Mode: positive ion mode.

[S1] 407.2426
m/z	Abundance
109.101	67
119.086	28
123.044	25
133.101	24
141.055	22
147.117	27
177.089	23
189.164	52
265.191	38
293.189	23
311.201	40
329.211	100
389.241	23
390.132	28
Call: Peaks explained: 329.211 C21H29O3+, 311.201 C21H27O2+, 189.164 C14H21+, 109.101 C8H13+. C23H35O6+; most likely C23H34O6 as [M+H]+. No structure assigned. It comes off at 4.5 min.

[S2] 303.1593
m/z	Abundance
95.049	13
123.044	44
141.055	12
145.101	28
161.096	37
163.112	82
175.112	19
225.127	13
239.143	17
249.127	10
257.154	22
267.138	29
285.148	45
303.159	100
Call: The ion is C18H23O4+. It comes off at 4.5 min.

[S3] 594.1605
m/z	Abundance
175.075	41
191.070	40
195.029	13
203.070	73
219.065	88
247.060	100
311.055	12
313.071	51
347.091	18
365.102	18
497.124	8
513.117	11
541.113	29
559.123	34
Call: Fragment formulas: 247.060 C13H11O5+, 219.065 C12H11O4+, 203.070 C12H11O3+. C30H28NO12+; most likely C30H24O12 as [M+NH4]+. No structure assigned. It comes off at 4.4 min.

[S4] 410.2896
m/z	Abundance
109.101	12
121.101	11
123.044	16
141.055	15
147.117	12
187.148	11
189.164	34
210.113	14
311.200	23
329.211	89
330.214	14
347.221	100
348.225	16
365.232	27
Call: Fragment formulas: 347.221 C21H31O4+, 329.211 C21H29O3+, 189.164 C14H21+. C23H40NO5+; most likely C23H36O5 as [M+NH4]+. No structure assigned. Class: Prenol lipids. It comes off at 4.5 min.

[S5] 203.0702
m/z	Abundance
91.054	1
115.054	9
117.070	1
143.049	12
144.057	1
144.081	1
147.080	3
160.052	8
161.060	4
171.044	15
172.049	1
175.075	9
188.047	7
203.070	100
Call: Peaks explained: 175.075 C11H11O2+, 171.044 C11H7O2+, 143.049 C10H7O+, 115.054 C9H7+. The ion is C12H11O3+. It comes off at 4.4 min.

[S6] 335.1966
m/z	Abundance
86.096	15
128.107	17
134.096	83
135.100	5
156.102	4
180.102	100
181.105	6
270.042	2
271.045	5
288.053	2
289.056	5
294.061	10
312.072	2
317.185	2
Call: Peaks explained: 180.102 C10H14NO2+, 134.096 C9H12N+. C18H27N2O4+; most likely C18H26N2O4 as [M+H]+. No structure assigned. It comes off at 4.4 min.
Structure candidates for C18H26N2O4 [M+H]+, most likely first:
- Simplicilliumtide H, CCC(C)C(NC(C)=O)C(=O)N(C)C(Cc1ccccc1)C(=O)O 0.24
- CC(=O)NC(CC(C)C)C(=O)N(C)C(Cc1ccccc1)C(=O)O (in silico) 0.06
- something else 0.70

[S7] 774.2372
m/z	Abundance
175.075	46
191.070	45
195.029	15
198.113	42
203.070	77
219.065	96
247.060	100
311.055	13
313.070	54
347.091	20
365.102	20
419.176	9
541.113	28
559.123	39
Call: Unassigned. It comes off at 4.4 min.

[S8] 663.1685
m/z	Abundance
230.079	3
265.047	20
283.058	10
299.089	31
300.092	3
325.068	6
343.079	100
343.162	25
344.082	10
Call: Assigned ions: 343.079 C16H16NaO7+, 299.089 C15H16NaO5+. The ion is C32H32NaO14+. It comes off at 4.3 min.

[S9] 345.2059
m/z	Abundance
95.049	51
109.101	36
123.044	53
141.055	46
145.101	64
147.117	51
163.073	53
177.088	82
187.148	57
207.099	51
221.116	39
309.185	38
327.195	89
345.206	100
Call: Fragments: 327.195 C21H27O3+, 187.148 C14H19+, 145.101 C11H13+, 123.044 C7H7O2+. The ion is C21H29O4+. It comes off at 4.3 min.

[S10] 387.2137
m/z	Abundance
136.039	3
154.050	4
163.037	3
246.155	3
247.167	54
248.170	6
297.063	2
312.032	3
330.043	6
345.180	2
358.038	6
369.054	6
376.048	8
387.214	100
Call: Peaks explained: 247.167 C14H24NaO2+, 163.037 C7H8NaO3+. C21H32NaO5+; most likely C21H32O5 as [M+Na]+. No structure assigned. It comes off at 4.5 min.

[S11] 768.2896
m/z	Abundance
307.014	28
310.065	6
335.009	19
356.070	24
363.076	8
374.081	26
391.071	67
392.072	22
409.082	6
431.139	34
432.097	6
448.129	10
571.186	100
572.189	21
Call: Unknown. It comes off at 4.5 min.

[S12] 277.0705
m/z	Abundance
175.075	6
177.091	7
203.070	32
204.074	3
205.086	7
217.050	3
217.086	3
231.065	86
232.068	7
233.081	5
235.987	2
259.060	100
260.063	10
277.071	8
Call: Fragments: 259.060 C14H11O5+, 231.065 C13H11O4+, 205.086 C12H13O3+, 203.070 C12H11O3+, 177.091 C11H13O2+, 175.075 C11H11O2+. C14H13O6+; most likely C14H12O6 as [M+H]+. No structure assigned. It comes off at 4.5 min.

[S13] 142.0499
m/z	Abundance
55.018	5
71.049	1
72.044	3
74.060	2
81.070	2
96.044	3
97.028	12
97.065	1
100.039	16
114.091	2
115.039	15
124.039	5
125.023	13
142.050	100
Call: Fragment formulas: 115.039 C5H7O3+, 100.039 C4H6NO2+. C6H8NO3+; most likely C6H7NO3 as [M+H]+. No structure assigned. It comes off at 4.5 min.
Structure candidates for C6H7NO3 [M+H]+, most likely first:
- azepane-2,4,5-trione, O=C1CC(=O)C(=O)CCN1 0.06
- 4-acetyl-3-hydroxy-1,2-dihydropyrrol-5-one, CC(=O)C1=C(O)CNC1=O 0.04
- 4-hydroxy-6-oxo-2,3-dihydro-1H-pyridine-5-carbaldehyde, O=CC1=C(O)CCNC1=O 0.03
- 3-acetyl-4-hydroxy-1,2-dihydropyrrol-5-one, CC(=O)C1=C(O)C(=O)NC1 0.03
- something else 0.84

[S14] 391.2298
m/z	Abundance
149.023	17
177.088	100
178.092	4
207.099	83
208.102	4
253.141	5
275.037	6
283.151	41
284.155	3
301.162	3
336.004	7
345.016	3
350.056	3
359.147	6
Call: Assigned ions: 207.099 C8H11N6O+, 177.088 C7H9N6+. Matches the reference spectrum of Hexa(methoxymethyl)melamine. Formula C15H30N6O6, ion [M+H]+, structure COCN(COC)c1nc(N(COC)COC)nc(N(COC)COC)n1. Compound class: Organic nitrogen compounds / Organonitrogen compounds. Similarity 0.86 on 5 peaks. It comes off at 4.4 min.

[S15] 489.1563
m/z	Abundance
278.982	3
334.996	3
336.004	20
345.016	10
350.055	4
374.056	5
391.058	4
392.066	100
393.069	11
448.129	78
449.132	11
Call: Not annotated. It comes off at 4.4 min.

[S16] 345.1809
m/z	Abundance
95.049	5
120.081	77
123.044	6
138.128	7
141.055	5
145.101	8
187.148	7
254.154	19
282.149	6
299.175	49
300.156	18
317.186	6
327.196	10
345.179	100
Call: Main product ions: 299.175 C18H23N2O2+, 254.154 C17H20NO+, 120.081 C8H10N+. The ion is C19H25N2O4+. It comes off at 4.5 min.

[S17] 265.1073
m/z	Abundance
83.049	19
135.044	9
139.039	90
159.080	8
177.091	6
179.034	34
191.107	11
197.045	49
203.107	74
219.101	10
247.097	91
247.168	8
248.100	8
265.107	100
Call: The ion is C14H17O5+. It comes off at 4.3 min.

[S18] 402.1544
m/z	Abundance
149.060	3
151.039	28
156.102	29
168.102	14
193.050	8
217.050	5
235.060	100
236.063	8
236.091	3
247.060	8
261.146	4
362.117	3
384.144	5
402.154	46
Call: Fragments: 235.060 C12H11O5+, 156.102 C8H14NO2+. C21H24NO7+; most likely C21H23NO7 as [M+H]+. No structure assigned. It comes off at 4.5 min.

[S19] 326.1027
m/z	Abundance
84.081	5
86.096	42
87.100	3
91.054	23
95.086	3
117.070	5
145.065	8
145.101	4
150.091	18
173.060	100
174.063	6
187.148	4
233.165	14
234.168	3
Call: Assigned ions: 173.060 C11H9O2+, 91.054 C7H7+. The ion is C18H16NO5+. Class: Benzene and substituted derivatives. It comes off at 4.3 min.

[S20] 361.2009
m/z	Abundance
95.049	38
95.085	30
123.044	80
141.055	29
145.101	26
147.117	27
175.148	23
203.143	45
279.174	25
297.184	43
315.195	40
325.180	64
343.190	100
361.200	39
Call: Peaks explained: 343.190 C21H27O4+, 123.044 C7H7O2+. The ion is C21H29O5+. Class: Prenol lipids. It comes off at 4.6 min.

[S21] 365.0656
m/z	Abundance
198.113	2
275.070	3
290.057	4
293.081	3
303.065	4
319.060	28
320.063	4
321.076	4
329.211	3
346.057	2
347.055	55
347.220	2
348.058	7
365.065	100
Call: Peaks explained: 347.055 C20H11O6+, 319.060 C19H11O5+, 303.065 C19H11O4+. C20H13O7+; most likely C20H12O7 as [M+H]+. No structure assigned. It comes off at 4.3 min.
Structure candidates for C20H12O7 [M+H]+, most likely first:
- Gallein, O=C1OC2(c3ccccc31)c1ccc(O)c(O)c1Oc1c2ccc(O)c1O 0.22
- O=C1C=Cc2c3ccc(O)c4c3c(c3ccc(O)c1c23)C(O)C(C(=O)O)O4 0.14
- O=C1OC2(c3ccc(O)cc31)c1cccc(O)c1Oc1c2ccc(O)c1O 0.08
- O=C1OC2(c3ccccc31)c1c(O)cc(O)cc1Oc1cc(O)cc(O)c12 0.06
- O=C1C=Cc2c3ccc(O)c4c3c(c3ccc(O)c1c23)CC(O)(C(=O)O)O4 0.06
- something else 0.44

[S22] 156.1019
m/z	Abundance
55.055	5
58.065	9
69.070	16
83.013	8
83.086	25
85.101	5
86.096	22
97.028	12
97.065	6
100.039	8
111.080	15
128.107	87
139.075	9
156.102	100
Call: Fragments: 128.107 C7H14NO+, 86.096 C5H12N+, 83.086 C6H11+, 69.070 C5H9+. The ion is C8H14NO2+. It comes off at 4.3 min.

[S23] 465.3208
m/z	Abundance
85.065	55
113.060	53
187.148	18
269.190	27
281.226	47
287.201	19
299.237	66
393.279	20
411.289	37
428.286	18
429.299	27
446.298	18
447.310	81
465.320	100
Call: Fragment formulas: 447.310 C27H43O5+, 299.237 C21H31O+, 113.060 C6H9O2+, 85.065 C5H9O+. The ion is C27H45O6+. Class: Steroids and steroid derivatives. It comes off at 4.6 min.

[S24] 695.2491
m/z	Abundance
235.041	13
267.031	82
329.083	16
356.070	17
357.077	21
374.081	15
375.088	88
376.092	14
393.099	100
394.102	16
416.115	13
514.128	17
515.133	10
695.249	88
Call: Not annotated. It comes off at 4.5 min.

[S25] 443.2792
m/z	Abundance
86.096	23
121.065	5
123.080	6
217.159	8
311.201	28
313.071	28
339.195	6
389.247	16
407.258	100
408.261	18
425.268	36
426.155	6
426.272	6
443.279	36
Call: Peaks explained: 425.268 C27H37O4+, 407.258 C27H35O3+, 389.247 C27H33O2+, 311.201 C21H27O2+. The ion is best explained as C27H39O5+. It comes off at 4.3 min.

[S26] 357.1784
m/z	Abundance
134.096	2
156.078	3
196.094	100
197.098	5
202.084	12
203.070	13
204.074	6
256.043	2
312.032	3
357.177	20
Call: Fragment formulas: 203.070 C12H11O3+, 202.084 C10H13NNaO2+, 196.094 C8H15NNaO3+. C18H26N2NaO4+; most likely C18H26N2O4 as [M+Na]+. No structure assigned. It comes off at 4.4 min.
Structure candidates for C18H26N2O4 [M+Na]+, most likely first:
- Simplicilliumtide H, CCC(C)C(NC(C)=O)C(=O)N(C)C(Cc1ccccc1)C(=O)O 0.28
- CC(=O)NC(CC(C)C)C(=O)N(C)C(Cc1ccccc1)C(=O)O (in silico) 0.10
- CC(NC(=O)C(C)(C)C)C(=O)N(C)C(Cc1ccccc1)C(=O)O 0.06
- something else 0.56

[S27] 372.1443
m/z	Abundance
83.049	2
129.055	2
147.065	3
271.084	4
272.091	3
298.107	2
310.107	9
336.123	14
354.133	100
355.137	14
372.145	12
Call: Fragment formulas: 354.133 C20H20NO5+, 336.123 C20H18NO4+, 310.107 C18H16NO4+. C20H22NO6+; most likely C20H21NO6 as [M+H]+. No structure assigned. It comes off at 4.6 min.

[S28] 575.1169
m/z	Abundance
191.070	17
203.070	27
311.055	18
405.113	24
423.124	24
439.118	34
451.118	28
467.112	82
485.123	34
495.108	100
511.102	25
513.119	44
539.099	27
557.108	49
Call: Peaks explained: 495.108 C29H19O8+, 467.112 C28H19O7+. C30H23O12+; most likely C30H22O12 as [M+H]+. No structure assigned. It comes off at 4.6 min.

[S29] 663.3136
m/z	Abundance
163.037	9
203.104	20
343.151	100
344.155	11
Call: Main product ions: 343.151 C18H24NaO5+, 203.104 C11H16NaO2+, 163.037 C7H8NaO3+. The ion is C36H48NaO10+. It comes off at 4.5 min.

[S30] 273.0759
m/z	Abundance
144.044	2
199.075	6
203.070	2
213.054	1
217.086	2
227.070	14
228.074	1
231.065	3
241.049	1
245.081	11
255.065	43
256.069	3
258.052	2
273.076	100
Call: Fragments: 255.065 C15H11O4+, 227.070 C14H11O3+. The ion is C15H13O5+. It comes off at 4.4 min.

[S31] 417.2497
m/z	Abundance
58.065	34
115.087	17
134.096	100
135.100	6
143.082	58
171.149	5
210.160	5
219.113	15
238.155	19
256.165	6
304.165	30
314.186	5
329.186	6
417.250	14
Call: C22H33N4O4+; most likely C22H32N4O4 as [M+H]+. No structure assigned. Class: Carboxylic acids and derivatives. It comes off at 4.6 min.
Structure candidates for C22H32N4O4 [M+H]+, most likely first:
- CC(C)CC1N=C(O)C(C)N(C)C(=O)CN=C(O)C(Cc2ccccc2)N(C)C1=O 0.14
- CC(C)CC1NC(=O)C(Cc2ccccc2)N(C)C(=O)CNC(=O)C(C)N(C)C1=O (in silico) 0.03
- something else 0.83

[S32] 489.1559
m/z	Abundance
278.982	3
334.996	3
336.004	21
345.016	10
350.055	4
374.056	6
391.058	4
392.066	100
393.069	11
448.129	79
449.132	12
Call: Unassigned. It comes off at 4.6 min.

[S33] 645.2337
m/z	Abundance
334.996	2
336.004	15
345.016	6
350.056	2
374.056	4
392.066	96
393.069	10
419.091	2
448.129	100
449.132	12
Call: No confident match or formula. It comes off at 4.4 min.

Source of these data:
Source: Alternaria
Instrument: Q Exactive
Study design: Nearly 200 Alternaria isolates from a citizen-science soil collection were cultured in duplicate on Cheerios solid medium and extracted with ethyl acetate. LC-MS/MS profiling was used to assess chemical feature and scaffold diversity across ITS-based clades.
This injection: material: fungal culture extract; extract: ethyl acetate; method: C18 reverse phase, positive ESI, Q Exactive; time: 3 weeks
Study: Chemical and Genetic Fungal Diversity
Accession: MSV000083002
